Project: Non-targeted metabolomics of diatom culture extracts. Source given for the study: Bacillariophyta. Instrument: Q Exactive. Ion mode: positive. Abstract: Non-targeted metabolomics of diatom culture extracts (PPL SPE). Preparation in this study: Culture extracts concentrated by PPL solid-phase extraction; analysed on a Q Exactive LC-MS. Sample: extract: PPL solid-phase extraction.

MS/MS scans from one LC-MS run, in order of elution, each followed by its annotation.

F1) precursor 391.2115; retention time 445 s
81.0705   14% (C6H9+)
83.0497   23% (C5H7O+)
93.0704   14% (C7H9+)
95.0497   27% (C6H7O+)
105.0703   12% (C8H9+)
107.0859   16% (C8H11+)
109.0652   20% (C7H9O+)
109.1015   100% (C8H13+)
119.0858   17% (C9H11+)
121.0650   18% (C8H9O+)
121.1014   21%
123.0807   15%
133.1013   14%
135.0805   15%
137.0598   13% (C8H9O2+)
137.0961   13% (C9H13O+)
145.1013   13%
147.0804   14% (C10H11O+)
149.0235   16% (C8H5O3+)
149.0598   13% (C9H9O2+)
149.0961   19%
153.0910   11% (C9H13O2+)
157.1012   11% (C12H13+)
159.0804   11% (C11H11O+)
161.0961   12% (C11H13O+)
167.0705   21% (C9H11O3+)
173.0961   12% (C12H13O+)
175.0755   12% (C11H11O2+)
177.0909   15% (C11H13O2+)
179.1066   19% (C11H15O2+)
257.1172   37% (C16H17O3+ (C6H14O3 lost))
313.1793   14% (C20H25O3+ (C2H6O3 lost))
327.1958   13% (C21H27O3+ (CH2O2 + H2O lost))
331.1900   16% (C20H27O4+ (C2H4O2 lost))
373.2013   22% (C22H29O5+ (H2O lost))
391.2105   57% (C22H31O6+ (precursor))
ID: The ion is C22H31O6+. Confidence 1.00.

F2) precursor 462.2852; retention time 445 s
81.0705   5% (C6H9+)
83.0497   4% (C5H7O+)
93.0704   11% (C7H9+)
95.0496   5% (C6H7O+)
95.0860   6% (C7H11+)
103.0394   8% (C4H7O3+)
105.0702   6% (C8H9+)
107.0859   7% (C8H11+)
109.0652   6% (C7H9O+)
109.1015   5% (C8H13+)
119.0858   9% (C9H11+)
121.0650   5% (C8H9O+)
121.1014   31%
133.1012   7%
145.1012   7%
149.0962   50%
157.1013   6% (C12H13+)
159.1168   4% (C12H15+)
167.1067   100% (C10H15O2+)
171.1167   5% (C13H15+)
221.1530   14% (C14H21O2+)
397.2372   5% (C25H33O4+ (CH7NO2 lost))
427.2489   8% (C26H35O5+ (H2O + NH3 lost))
ID: Ion C26H40NO6+, likely [M+NH4]+ of C26H36O6; structure open. Confidence 0.96.

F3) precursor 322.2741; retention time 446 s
83.0497   5% (C5H7O+)
84.0813   8% (C5H10N+)
95.0860   4% (C7H11+)
98.0606   4% (C5H8NO+)
99.0809   4% (C6H11O+)
100.0762   5% (C5H10NO+)
101.0602   18% (C5H9O2+)
107.0859   6% (C8H11+)
109.0651   6% (C7H9O+)
112.0761   10% (C6H10NO+)
116.0709   9% (C5H10NO2+)
118.0865   46% (C5H12NO2+)
119.0858   4% (C9H11+)
130.0864   32% (C6H12NO2+ (C14H24 lost))
157.1223   9% (C9H17O2+ (C11H19N lost))
159.1168   4% (C12H15+ (C8H21NO2 lost))
161.0961   4% (C11H13O+ (C9H23NO lost))
166.1591   10% (C11H20N+ (C9H16O2 lost))
184.1333   44% (C10H18NO2+ (C10H18 lost))
186.1489   31% (C10H20NO2+ (C10H16 lost))
187.1117   4%
198.1491   16% (C11H20NO2+ (C9H16 lost))
201.1275   10%
205.1221   4%
219.1380   4%
229.1224   11%
245.1534   5%
247.1330   8%
252.1958   38% (C15H26NO2+ (C5H10 lost))
254.2114   66% (C15H28NO2+ (C5H8 lost))
269.1540   4%
278.1287   7%
287.1638   12%
304.1612   4%
305.1729   7%
322.2740   100% (C20H36NO2+ (precursor))
ID: The ion is C20H36NO2+. Confidence 0.91.

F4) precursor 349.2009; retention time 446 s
83.0497   19% (C5H7O+)
95.0496   24% (C6H7O+)
95.0859   19% (C7H11+)
97.0652   26% (C6H9O+)
107.0858   37% (C8H11+)
109.0650   20% (C7H9O+)
109.1014   21% (C8H13+)
113.0599   12% (C6H9O2+)
117.0700   13% (C9H9+)
119.0856   16% (C9H11+)
123.0805   27%
135.0804   100%
137.0960   14% (C9H13O+)
139.0753   14% (C8H11O2+)
141.0909   22% (C8H13O2+)
145.1011   13%
147.0803   21% (C10H11O+)
149.0960   17%
155.0703   22% (C8H11O3+ (C12H18O2 lost))
159.0804   16% (C11H11O+ (C9H18O4 lost))
161.0960   15% (C11H13O+ (C9H16O4 lost))
163.0752   76% (C10H11O2+ (C10H18O3 lost))
165.0909   16% (C10H13O2+ (C10H16O3 lost))
173.0959   12% (C12H13O+ (C8H16O4 lost))
177.0909   21% (C11H13O2+ (C9H16O3 lost))
189.0909   14% (C12H13O2+ (C8H16O3 lost))
189.1272   18% (C13H17O+ (C7H12O4 lost))
201.1272   23% (C14H17O+ (C6H12O4 lost))
217.1221   31% (C14H17O2+ (C6H12O3 lost))
219.1377   14% (C14H19O2+ (C6H10O3 lost))
243.1377   32% (C16H19O2+ (C4H10O3 lost))
287.1639   26% (C18H23O3+ (C2H6O2 lost))
289.1790   15%
331.1525   13%
331.1895   29%
349.1994   22% (C20H29O5+ (precursor))
ID: Ion C20H29O5+, likely [M+H]+ of C20H28O5; structure open. Confidence 0.83.

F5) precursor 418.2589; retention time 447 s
91.0546   5% (C7H7+)
93.0703   19% (C7H9+)
95.0495   21% (C6H7O+)
97.0652   6% (C6H9O+)
105.0702   4% (C8H9+)
107.0858   21% (C8H11+)
109.0651   5% (C7H9O+)
111.0807   13% (C7H11O+)
113.0599   5% (C6H9O2+)
119.0857   6% (C9H11+)
121.0650   12% (C8H9O+)
121.1013   28%
123.0806   5%
123.1169   6% (C9H15+)
125.0962   4% (C8H13O+)
127.0754   5% (C7H11O2+)
131.0856   20% (C10H11+)
133.1012   6%
135.0804   38%
147.0804   10% (C10H11O+)
149.0960   100%
151.1116   7% (C10H15O+)
153.0909   43% (C9H13O2+)
171.1166   5% (C13H15+)
179.1065   8% (C11H15O2+)
189.1272   6% (C13H17O+)
199.1116   6% (C14H15O+)
205.1222   14% (C13H17O2+)
219.1378   6% (C14H19O2+ (C10H17NO3 lost))
283.1690   7% (C19H23O2+ (C5H13NO3 lost))
301.1794   16% (C19H25O3+ (C5H11NO2 lost))
ID: The ion is C24H36NO5+. Confidence 1.00.
